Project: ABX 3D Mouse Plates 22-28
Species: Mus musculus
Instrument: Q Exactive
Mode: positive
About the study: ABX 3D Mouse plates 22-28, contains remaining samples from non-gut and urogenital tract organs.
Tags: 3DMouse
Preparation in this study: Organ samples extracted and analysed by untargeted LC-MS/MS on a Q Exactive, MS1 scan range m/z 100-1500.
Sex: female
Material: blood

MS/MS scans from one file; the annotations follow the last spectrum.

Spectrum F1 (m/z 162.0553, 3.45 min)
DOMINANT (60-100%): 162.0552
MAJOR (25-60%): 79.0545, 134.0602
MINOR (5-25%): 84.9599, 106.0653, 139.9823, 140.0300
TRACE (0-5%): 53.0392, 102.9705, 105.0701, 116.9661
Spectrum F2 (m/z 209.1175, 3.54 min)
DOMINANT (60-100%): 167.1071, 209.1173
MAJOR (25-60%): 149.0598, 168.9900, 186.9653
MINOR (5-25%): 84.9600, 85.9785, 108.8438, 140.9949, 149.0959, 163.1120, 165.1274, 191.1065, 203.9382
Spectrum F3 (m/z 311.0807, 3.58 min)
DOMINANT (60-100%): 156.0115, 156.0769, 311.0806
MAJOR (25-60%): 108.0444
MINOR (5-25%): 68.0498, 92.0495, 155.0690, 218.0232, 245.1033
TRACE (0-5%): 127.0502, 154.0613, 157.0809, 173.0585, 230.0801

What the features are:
F1 (162.0553): Composition C9H8NO2+; not identified further.
Peak assignments: 53.0392 C4H5+ loss of C5H3NO2 | 79.0545 C6H7+ loss of C3HNO2 | 106.0653 C7H8N+ loss of C2O2 | 134.0602 C8H8NO+ loss of CO | 162.0552 C9H8NO2+ precursor
F2 (209.1175): Composition C12H17O3+; not identified further.
Peak assignments: 149.0598 C9H9O2+ loss of C3H8O | 149.0959 C10H13O+ loss of C2H4O2 | 163.1120 C11H15O+ loss of CH2O2 | 165.1274 C11H17O+ loss of CO2 | 167.1071 C10H15O2+ loss of C2H2O | 191.1065 C12H15O2+ loss of H2O | 209.1173 C12H17O3+ precursor
F3 (311.0807): C12H14N4O4S, seen as [M+H]+. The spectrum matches Sulfadimethoxine, COc1cc(NS(=O)(=O)c2ccc(N)cc2)nc(OC)n1 (MSI level 2). The spectrum does not separate it from Sulfadoxine (COc1ncnc(NS(=O)(=O)c2ccc(N)cc2)c1OC).
Peak assignments: 92.0495 C6H6N+ | 108.0444 C6H6NO+ | 127.0502 C5H7N2O2+ loss of C7H8N2O2S | 154.0613 C6H8N3O2+ loss of C6H7NO2S | 156.0115 C6H6NO2S+ loss of C6H9N3O2 | 156.0769 C6H10N3O2+ loss of C6H5NO2S | 218.0232 C6H8N3O4S+ loss of C6H7N | 245.1033 C12H13N4O2+ loss of H2O2S | 311.0806 C12H15N4O4S+ precursor
